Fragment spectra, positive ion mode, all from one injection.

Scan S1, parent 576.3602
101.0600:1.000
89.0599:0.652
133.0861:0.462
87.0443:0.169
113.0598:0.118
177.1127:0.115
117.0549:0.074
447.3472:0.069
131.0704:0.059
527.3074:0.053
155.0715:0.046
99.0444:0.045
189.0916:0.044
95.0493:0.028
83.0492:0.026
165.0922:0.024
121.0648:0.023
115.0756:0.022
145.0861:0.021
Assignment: Likely formula C25H50O13 ([M+NH4]+, ion C25H54NO13+). Estimated probability 0.96. Retention time: 5.6 min.
Ranked candidates for C25H50O13 [M+NH4]+: COC(=O)CCCOCCOCCOCCOCCOCCOCCOCCOCCOCCOCCO (in silico) (7%) | CCOC(=O)CCOCCOCCOCCOCCOCCOCCOCCOCCOCCOCCO (5%) | COCCOCCOCCOCCOCCOCCOCCOCCOCCOCCOCCC(=O)OC (3%) | not listed (85%)
Peak formulas, by exact mass: m/z 527.3074 C24H47O12+ | m/z 189.0916 C12H13O2+ | m/z 177.1127 C8H17O4+ | m/z 155.0715 C8H11O3+ | m/z 133.0861 C6H13O3+ | m/z 131.0704 C6H11O3+ | m/z 117.0549 C5H9O3+ | m/z 113.0598 C6H9O2+ | m/z 101.0600 C5H9O2+ | m/z 99.0444 C5H7O2+ | m/z 89.0599 C4H9O2+ | m/z 87.0443 C4H7O2+

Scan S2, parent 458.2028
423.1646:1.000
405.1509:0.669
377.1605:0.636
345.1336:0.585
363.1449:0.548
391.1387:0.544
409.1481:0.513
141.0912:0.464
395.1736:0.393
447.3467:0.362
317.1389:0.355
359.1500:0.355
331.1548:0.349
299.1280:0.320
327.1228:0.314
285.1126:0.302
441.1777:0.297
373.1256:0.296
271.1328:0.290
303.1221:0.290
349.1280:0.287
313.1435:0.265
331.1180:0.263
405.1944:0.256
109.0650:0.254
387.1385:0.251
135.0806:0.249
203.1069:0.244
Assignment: Likely formula C21H28O10 ([M+NH4]+, ion C21H32NO10+). Estimated probability 0.96. Retention time: 5.7 min.
Peak formulas, by exact mass: m/z 441.1777 C21H29O10+ | m/z 423.1646 C21H27O9+ | m/z 391.1387 C20H23O8+ | m/z 377.1605 C20H25O7+ | m/z 363.1449 C19H23O7+ | m/z 359.1500 C20H23O6+ | m/z 349.1280 C18H21O7+ | m/z 345.1336 C19H21O6+ | m/z 331.1548 C19H23O5+ | m/z 331.1180 C18H19O6+ | m/z 327.1228 C19H19O5+ | m/z 317.1389 C18H21O5+ | m/z 313.1435 C19H21O4+ | m/z 299.1280 C18H19O4+ | m/z 203.1069 C13H15O2+ | m/z 141.0912 C8H13O2+ | m/z 135.0806 C9H11O+ | m/z 109.0650 C7H9O+

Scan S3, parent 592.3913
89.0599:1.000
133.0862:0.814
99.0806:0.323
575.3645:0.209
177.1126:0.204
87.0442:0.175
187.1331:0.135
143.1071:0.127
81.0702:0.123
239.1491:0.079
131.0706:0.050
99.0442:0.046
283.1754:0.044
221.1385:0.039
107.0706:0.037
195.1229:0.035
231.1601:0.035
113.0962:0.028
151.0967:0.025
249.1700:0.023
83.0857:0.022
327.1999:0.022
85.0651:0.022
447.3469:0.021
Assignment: Likely formula C26H54O13 ([M+NH4]+, ion C26H58NO13+). Class: Organooxygen compounds. Estimated probability 0.99. Retention time: 5.4 min.
Peak formulas, by exact mass: m/z 575.3645 C26H55O13+ | m/z 283.1754 C12H27O7+ | m/z 239.1491 C10H23O6+ | m/z 187.1331 C10H19O3+ | m/z 177.1126 C8H17O4+ | m/z 143.1071 C8H15O2+ | m/z 133.0862 C6H13O3+ | m/z 131.0706 C6H11O3+ | m/z 99.0806 C6H11O+ | m/z 99.0442 C5H7O2+ | m/z 89.0599 C4H9O2+ | m/z 87.0442 C4H7O2+ | m/z 81.0702 C6H9+

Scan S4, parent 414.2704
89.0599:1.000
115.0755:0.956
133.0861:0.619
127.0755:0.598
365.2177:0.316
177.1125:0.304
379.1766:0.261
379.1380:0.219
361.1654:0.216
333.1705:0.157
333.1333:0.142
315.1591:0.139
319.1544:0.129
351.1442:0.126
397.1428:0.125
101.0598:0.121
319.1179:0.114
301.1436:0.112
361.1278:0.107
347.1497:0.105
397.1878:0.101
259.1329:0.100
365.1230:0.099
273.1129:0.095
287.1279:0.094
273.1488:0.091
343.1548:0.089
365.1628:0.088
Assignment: Likely formula C18H36O9 ([M+NH4]+, ion C18H40NO9+). Estimated probability 0.96. Retention time: 5.7 min.
Peak formulas, by exact mass: m/z 365.2177 C17H33O8+ | m/z 177.1125 C8H17O4+ | m/z 133.0861 C6H13O3+ | m/z 127.0755 C7H11O2+ | m/z 115.0755 C6H11O2+ | m/z 101.0598 C5H9O2+ | m/z 89.0599 C4H9O2+

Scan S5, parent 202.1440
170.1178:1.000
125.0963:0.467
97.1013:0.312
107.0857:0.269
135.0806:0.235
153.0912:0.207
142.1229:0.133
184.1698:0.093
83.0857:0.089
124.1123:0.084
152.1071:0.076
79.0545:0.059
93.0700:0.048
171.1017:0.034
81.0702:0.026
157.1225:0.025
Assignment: Likely formula C10H19NO3 ([M+H]+, ion C10H20NO3+). Class: Fatty Acyls. Estimated probability 0.99. Retention time: 5.6 min.
Ranked candidates for C10H19NO3 [M+H]+: methyl 9-amino-9-oxononanoate, COC(=O)CCCCCCCC(N)=O (42%) | 10-amino-10-oxodecanoic acid, NC(=O)CCCCCCCCC(=O)O (3%) | 8-amino-3,6-dimethyl-8-oxooctanoic acid, CC(CCC(C)CC(=O)O)CC(N)=O (3%) | not listed (52%)
Peak formulas, by exact mass: m/z 170.1178 C9H16NO2+ | m/z 153.0912 C9H13O2+ | m/z 152.1071 C9H14NO+ | m/z 142.1229 C8H16NO+ | m/z 135.0806 C9H11O+ | m/z 125.0963 C8H13O+ | m/z 124.1123 C8H14N+ | m/z 107.0857 C8H11+ | m/z 97.1013 C7H13+ | m/z 93.0700 C7H9+ | m/z 83.0857 C6H11+ | m/z 79.0545 C6H7+

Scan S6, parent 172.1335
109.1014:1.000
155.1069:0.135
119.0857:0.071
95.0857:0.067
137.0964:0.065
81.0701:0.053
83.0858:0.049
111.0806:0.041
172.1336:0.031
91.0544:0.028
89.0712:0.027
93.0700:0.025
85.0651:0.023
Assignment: Likely formula C9H14O2 ([M+NH4]+, ion C9H18NO2+). Estimated probability 0.83. Retention time: 5.8 min.
Peak formulas, by exact mass: m/z 172.1336 C9H18NO2+ (precursor) | m/z 155.1069 C9H15O2+ | m/z 137.0964 C9H13O+ | m/z 119.0857 C9H11+ | m/z 111.0806 C7H11O+ | m/z 109.1014 C8H13+ | m/z 95.0857 C7H11+ | m/z 83.0858 C6H11+ | m/z 81.0701 C6H9+

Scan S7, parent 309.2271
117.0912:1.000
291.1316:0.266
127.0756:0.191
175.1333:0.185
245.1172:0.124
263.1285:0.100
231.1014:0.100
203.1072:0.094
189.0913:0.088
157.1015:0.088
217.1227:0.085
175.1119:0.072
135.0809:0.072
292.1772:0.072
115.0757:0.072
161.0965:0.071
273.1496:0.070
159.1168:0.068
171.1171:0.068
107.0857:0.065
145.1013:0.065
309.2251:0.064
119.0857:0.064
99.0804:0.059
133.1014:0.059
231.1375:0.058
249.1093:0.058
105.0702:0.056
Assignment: Likely formula C15H32O6 ([M+H]+, ion C15H33O6+). Estimated probability 0.98. Retention time: 5.4 min.
Peak formulas, by exact mass: m/z 309.2251 C15H33O6+ (precursor) | m/z 175.1333 C9H19O3+ | m/z 161.0965 C11H13O+ | m/z 159.1168 C12H15+ | m/z 157.1015 C12H13+ | m/z 145.1013 C11H13+ | m/z 135.0809 C9H11O+ | m/z 133.1014 C10H13+ | m/z 127.0756 C7H11O2+ | m/z 119.0857 C9H11+ | m/z 117.0912 C6H13O2+ | m/z 115.0757 C6H11O2+ | m/z 107.0857 C8H11+ | m/z 105.0702 C8H9+ | m/z 99.0804 C6H11O+

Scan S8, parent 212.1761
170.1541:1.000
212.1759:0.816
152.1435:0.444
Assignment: Likely formula C11H21N3O ([M+H]+, ion C11H22N3O+). Estimated probability 0.82. Retention time: 5.5 min.
Peak formulas, by exact mass: m/z 212.1759 C11H22N3O+ (precursor) | m/z 170.1541 C10H20NO+ | m/z 152.1435 C10H18N+

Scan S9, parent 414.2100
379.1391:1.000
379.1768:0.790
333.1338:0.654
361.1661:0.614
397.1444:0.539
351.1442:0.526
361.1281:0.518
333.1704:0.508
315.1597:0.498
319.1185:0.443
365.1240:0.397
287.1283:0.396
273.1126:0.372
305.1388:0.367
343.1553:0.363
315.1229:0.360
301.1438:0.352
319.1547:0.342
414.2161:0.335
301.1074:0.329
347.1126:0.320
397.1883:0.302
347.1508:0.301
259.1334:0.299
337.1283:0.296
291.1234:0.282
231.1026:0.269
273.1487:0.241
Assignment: Unknown. Retention time: 5.5 min.

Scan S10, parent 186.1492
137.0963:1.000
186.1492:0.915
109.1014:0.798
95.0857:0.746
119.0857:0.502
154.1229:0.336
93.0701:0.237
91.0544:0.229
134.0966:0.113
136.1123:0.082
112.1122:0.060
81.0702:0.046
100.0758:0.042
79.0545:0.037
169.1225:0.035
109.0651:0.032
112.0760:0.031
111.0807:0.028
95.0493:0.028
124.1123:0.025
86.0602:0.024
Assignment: Composition C10H20NO2+; not identified further. Estimated probability 1.00. Retention time: 5.8 min.
Peak formulas, by exact mass: m/z 186.1492 C10H20NO2+ (precursor) | m/z 154.1229 C9H16NO+ | m/z 137.0963 C9H13O+ | m/z 136.1123 C9H14N+ | m/z 134.0966 C9H12N+ | m/z 119.0857 C9H11+ | m/z 112.1122 C7H14N+ | m/z 109.1014 C8H13+ | m/z 100.0758 C5H10NO+ | m/z 95.0857 C7H11+ | m/z 93.0701 C7H9+ | m/z 91.0544 C7H7+ | m/z 81.0702 C6H9+

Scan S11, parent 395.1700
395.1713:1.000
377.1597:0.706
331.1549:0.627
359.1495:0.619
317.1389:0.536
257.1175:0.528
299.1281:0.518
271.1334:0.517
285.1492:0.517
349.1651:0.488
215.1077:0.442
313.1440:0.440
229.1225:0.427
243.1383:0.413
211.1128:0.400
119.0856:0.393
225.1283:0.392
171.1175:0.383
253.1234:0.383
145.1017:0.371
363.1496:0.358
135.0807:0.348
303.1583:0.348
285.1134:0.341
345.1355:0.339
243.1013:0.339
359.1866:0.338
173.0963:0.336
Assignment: Composition C20H27O8+; not identified further. Estimated probability 1.00. Retention time: 5.8 min.
Peak formulas, by exact mass: m/z 395.1713 C20H27O8+ (precursor) | m/z 377.1597 C20H25O7+ | m/z 359.1495 C20H23O6+ | m/z 349.1651 C19H25O6+ | m/z 331.1549 C19H23O5+ | m/z 317.1389 C18H21O5+ | m/z 313.1440 C19H21O4+ | m/z 299.1281 C18H19O4+ | m/z 285.1492 C18H21O3+ | m/z 285.1134 C17H17O4+ | m/z 271.1334 C17H19O3+ | m/z 257.1175 C16H17O3+ | m/z 253.1234 C17H17O2+ | m/z 243.1383 C16H19O2+ | m/z 243.1013 C15H15O3+ | m/z 229.1225 C15H17O2+ | m/z 225.1283 C16H17O+ | m/z 215.1077 C14H15O2+ | m/z 211.1128 C15H15O+ | m/z 173.0963 C12H13O+ | m/z 171.1175 C13H15+ | m/z 145.1017 C11H13+ | m/z 135.0807 C9H11O+ | m/z 119.0856 C9H11+

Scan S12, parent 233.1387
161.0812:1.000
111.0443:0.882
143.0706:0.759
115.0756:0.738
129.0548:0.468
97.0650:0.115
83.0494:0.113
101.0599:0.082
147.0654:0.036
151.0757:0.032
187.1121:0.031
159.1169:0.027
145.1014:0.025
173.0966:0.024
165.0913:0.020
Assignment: Likely formula C11H20O5 ([M+H]+, ion C11H21O5+). Estimated probability 0.99. Retention time: 5.7 min.
Ranked candidates for C11H20O5 [M+H]+: 6-O-(4-hydroxybutyl) 1-O-methyl hexanedioate, COC(=O)CCCCC(=O)OCCCCO (24%) | 7-(4-hydroxybutoxy)-7-oxoheptanoic acid, O=C(O)CCCCCC(=O)OCCCCO (16%) | neopentyl glycol adipate, CC(C)(CO)COC(=O)CCCCC(=O)O (3%) | not listed (57%)
Peak formulas, by exact mass: m/z 161.0812 C7H13O4+ | m/z 143.0706 C7H11O3+ | m/z 129.0548 C6H9O3+ | m/z 115.0756 C6H11O2+ | m/z 111.0443 C6H7O2+ | m/z 101.0599 C5H9O2+ | m/z 97.0650 C6H9O+ | m/z 83.0494 C5H7O+

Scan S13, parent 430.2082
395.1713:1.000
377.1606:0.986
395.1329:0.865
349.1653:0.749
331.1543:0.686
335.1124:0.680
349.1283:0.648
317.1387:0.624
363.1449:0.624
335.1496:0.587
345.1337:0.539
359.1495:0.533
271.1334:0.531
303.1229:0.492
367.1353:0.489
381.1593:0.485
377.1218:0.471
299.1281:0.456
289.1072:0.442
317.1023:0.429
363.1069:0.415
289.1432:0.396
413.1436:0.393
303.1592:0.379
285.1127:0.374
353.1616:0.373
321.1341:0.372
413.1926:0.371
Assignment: Likely formula C20H28O9 ([M+NH4]+, ion C20H32NO9+). Estimated probability 0.97. Retention time: 5.4 min.
Peak formulas, by exact mass: m/z 395.1713 C20H27O8+ | m/z 377.1606 C20H25O7+ | m/z 363.1449 C19H23O7+ | m/z 359.1495 C20H23O6+ | m/z 353.1616 C18H25O7+ | m/z 349.1653 C19H25O6+ | m/z 349.1283 C18H21O7+ | m/z 345.1337 C19H21O6+ | m/z 335.1496 C18H23O6+ | m/z 335.1124 C17H19O7+ | m/z 331.1543 C19H23O5+ | m/z 321.1341 C17H21O6+ | m/z 317.1387 C18H21O5+ | m/z 317.1023 C17H17O6+ | m/z 303.1592 C18H23O4+ | m/z 303.1229 C17H19O5+ | m/z 299.1281 C18H19O4+ | m/z 289.1432 C17H21O4+ | m/z 285.1127 C17H17O4+ | m/z 271.1334 C17H19O3+

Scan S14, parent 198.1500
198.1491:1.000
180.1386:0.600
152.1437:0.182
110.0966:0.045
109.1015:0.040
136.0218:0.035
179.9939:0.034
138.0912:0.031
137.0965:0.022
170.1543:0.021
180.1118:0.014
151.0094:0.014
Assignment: Composition C11H20NO2+; not identified further. Estimated probability 1.00. Retention time: 5.5 min.
Peak formulas, by exact mass: m/z 198.1491 C11H20NO2+ (precursor) | m/z 180.1386 C11H18NO+ | m/z 152.1437 C10H18N+ | m/z 138.0912 C8H12NO+ | m/z 110.0966 C7H12N+ | m/z 109.1015 C8H13+

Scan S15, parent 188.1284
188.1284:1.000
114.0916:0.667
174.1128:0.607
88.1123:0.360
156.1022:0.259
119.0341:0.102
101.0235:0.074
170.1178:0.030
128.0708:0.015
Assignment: Likely formula C9H17NO3 ([M+H]+, ion C9H18NO3+). Estimated probability 0.93. Retention time: 5.5 min.
Ranked candidates for C9H17NO3 [M+H]+: methyl 3-(3-methylbutylamino)-3-oxopropanoate, COC(=O)CC(=O)NCCC(C)C (11%) | not listed (89%)
Peak formulas, by exact mass: m/z 188.1284 C9H18NO3+ (precursor) | m/z 174.1128 C8H16NO3+ | m/z 170.1178 C9H16NO2+ | m/z 156.1022 C8H14NO2+ | m/z 114.0916 C6H12NO+ | m/z 101.0235 C4H5O3+ | m/z 88.1123 C5H14N+

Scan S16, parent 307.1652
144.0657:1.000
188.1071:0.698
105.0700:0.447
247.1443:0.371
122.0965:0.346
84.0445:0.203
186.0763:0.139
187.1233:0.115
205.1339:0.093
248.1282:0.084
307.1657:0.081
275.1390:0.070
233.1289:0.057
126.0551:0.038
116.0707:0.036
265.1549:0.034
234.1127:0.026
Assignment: Likely formula C16H22N2O4 ([M+H]+, ion C16H23N2O4+). Class: Carboxylic acids and derivatives. Estimated probability 0.96. Retention time: 5.6 min.
Ranked candidates for C16H22N2O4 [M+H]+: COC(=O)C(CCC(=O)NCCc1ccccc1)NC(C)=O (in silico) (21%) | not listed (79%)
Peak formulas, by exact mass: m/z 307.1657 C16H23N2O4+ (precursor) | m/z 275.1390 C15H19N2O3+ | m/z 248.1282 C14H18NO3+ | m/z 247.1443 C14H19N2O2+ | m/z 233.1289 C13H17N2O2+ | m/z 205.1339 C12H17N2O+ | m/z 188.1071 C12H14NO+ | m/z 187.1233 C12H15N2+ | m/z 186.0763 C8H12NO4+ | m/z 144.0657 C6H10NO3+ | m/z 122.0965 C8H12N+ | m/z 105.0700 C8H9+ | m/z 84.0445 C4H6NO+

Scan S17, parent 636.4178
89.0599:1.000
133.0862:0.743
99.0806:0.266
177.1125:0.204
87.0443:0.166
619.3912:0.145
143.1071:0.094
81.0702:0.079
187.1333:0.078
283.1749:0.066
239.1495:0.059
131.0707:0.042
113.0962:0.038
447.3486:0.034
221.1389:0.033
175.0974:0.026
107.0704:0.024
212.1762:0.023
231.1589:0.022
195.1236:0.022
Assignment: Likely formula C28H58O14 ([M+NH4]+, ion C28H62NO14+). Estimated probability 0.99. Retention time: 5.5 min.
Peak formulas, by exact mass: m/z 619.3912 C28H59O14+ | m/z 283.1749 C12H27O7+ | m/z 239.1495 C10H23O6+ | m/z 187.1333 C10H19O3+ | m/z 177.1125 C8H17O4+ | m/z 143.1071 C8H15O2+ | m/z 133.0862 C6H13O3+ | m/z 131.0707 C6H11O3+ | m/z 99.0806 C6H11O+ | m/z 89.0599 C4H9O2+ | m/z 87.0443 C4H7O2+ | m/z 81.0702 C6H9+

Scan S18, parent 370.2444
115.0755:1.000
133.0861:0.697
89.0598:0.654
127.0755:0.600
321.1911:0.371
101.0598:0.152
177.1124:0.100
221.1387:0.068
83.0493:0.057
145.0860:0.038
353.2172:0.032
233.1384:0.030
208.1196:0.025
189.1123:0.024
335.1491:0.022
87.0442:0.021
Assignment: Likely formula C16H32O8 ([M+NH4]+, ion C16H36NO8+). Estimated probability 0.99. Retention time: 5.5 min.
Peak formulas, by exact mass: m/z 321.1911 C15H29O7+ | m/z 221.1387 C10H21O5+ | m/z 177.1124 C8H17O4+ | m/z 133.0861 C6H13O3+ | m/z 127.0755 C7H11O2+ | m/z 115.0755 C6H11O2+ | m/z 101.0598 C5H9O2+ | m/z 89.0598 C4H9O2+ | m/z 83.0493 C5H7O+

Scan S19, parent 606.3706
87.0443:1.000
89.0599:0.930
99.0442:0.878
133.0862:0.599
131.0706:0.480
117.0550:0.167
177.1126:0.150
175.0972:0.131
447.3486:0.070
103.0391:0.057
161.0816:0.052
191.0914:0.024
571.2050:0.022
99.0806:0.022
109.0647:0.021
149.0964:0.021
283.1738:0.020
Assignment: Likely formula C26H52O14 ([M+NH4]+, ion C26H56NO14+). Estimated probability 0.99. Retention time: 5.4 min.
Ranked candidates for C26H52O14 [M+NH4]+: COC(=O)CCOCCOCCOCCOCCOCCOCCOCCOCCOCCOCCOCCO (47%) | not listed (53%)
Peak formulas, by exact mass: m/z 177.1126 C8H17O4+ | m/z 175.0972 C8H15O4+ | m/z 161.0816 C7H13O4+ | m/z 133.0862 C6H13O3+ | m/z 131.0706 C6H11O3+ | m/z 117.0550 C5H9O3+ | m/z 103.0391 C4H7O3+ | m/z 99.0442 C5H7O2+ | m/z 89.0599 C4H9O2+ | m/z 87.0443 C4H7O2+

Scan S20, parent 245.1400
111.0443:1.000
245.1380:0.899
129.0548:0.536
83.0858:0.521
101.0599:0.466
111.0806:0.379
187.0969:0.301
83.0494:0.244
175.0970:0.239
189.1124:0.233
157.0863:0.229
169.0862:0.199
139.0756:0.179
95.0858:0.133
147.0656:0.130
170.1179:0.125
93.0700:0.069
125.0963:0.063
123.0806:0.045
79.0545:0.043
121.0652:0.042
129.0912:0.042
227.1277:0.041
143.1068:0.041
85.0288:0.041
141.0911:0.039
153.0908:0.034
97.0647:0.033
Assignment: Composition C12H21O5+; not identified further. Estimated probability 0.92. Retention time: 5.5 min.
Peak formulas, by exact mass: m/z 245.1380 C12H21O5+ (precursor) | m/z 227.1277 C12H19O4+ | m/z 189.1124 C9H17O4+ | m/z 187.0969 C9H15O4+ | m/z 175.0970 C8H15O4+ | m/z 169.0862 C9H13O3+ | m/z 157.0863 C8H13O3+ | m/z 147.0656 C6H11O4+ | m/z 143.1068 C8H15O2+ | m/z 139.0756 C8H11O2+ | m/z 129.0912 C7H13O2+ | m/z 129.0548 C6H9O3+ | m/z 125.0963 C8H13O+ | m/z 123.0806 C8H11O+ | m/z 121.0652 C8H9O+ | m/z 111.0806 C7H11O+ | m/z 111.0443 C6H7O2+ | m/z 101.0599 C5H9O2+ | m/z 95.0858 C7H11+ | m/z 93.0700 C7H9+ | m/z 85.0288 C4H5O2+ | m/z 83.0858 C6H11+ | m/z 83.0494 C5H7O+ | m/z 79.0545 C6H7+

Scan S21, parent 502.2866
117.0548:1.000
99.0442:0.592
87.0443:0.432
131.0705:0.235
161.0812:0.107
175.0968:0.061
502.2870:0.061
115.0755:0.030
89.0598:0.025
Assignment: Likely formula C21H40O12 ([M+NH4]+, ion C21H44NO12+). Estimated probability 0.99. Retention time: 5.8 min.
Ranked candidates for C21H40O12 [M+NH4]+: COC(=O)CCOCCOCCOCCOCCOCCOCCOCCOCCC(=O)O (28%) | COC(=O)CCOCCOCCOCCOCCOCCOCCOCCOCC(=O)OC (14%) | CC(=O)OCCOCCOCCOCCOCCOCCOCCOCCOCCC(=O)O (6%) | not listed (52%)
Peak formulas, by exact mass: m/z 502.2870 C21H44NO12+ (precursor) | m/z 175.0968 C8H15O4+ | m/z 161.0812 C7H13O4+ | m/z 131.0705 C6H11O3+ | m/z 117.0548 C5H9O3+ | m/z 99.0442 C5H7O2+ | m/z 87.0443 C4H7O2+

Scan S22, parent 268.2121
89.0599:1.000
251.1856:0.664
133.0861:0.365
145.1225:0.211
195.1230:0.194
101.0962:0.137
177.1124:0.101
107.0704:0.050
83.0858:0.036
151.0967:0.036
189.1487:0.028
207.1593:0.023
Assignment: Best structure, with high confidence: Tetraethyleneglycol monobutyl ether, CCCCOCCOCCOCCOCCO (C12H26O5, [M+NH4]+). Class: Organooxygen compounds. Estimated probability 0.92. Retention time: 5.6 min.
Ranked candidates for C12H26O5 [M+NH4]+: Tetraethyleneglycol monobutyl ether, CCCCOCCOCCOCCOCCO (92%) | not listed (8%)
Peak formulas, by exact mass: m/z 251.1856 C12H27O5+ | m/z 195.1230 C8H19O5+ | m/z 145.1225 C8H17O2+ | m/z 133.0861 C6H13O3+ | m/z 107.0704 C4H11O3+ | m/z 101.0962 C6H13O+ | m/z 89.0599 C4H9O2+

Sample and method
Source given for the study: environmental samples
Acquired on: Q Exactive
Setting: coral reef, Moorea
Material: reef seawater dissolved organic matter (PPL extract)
Extract: solid-phase extraction (PPL)
Project: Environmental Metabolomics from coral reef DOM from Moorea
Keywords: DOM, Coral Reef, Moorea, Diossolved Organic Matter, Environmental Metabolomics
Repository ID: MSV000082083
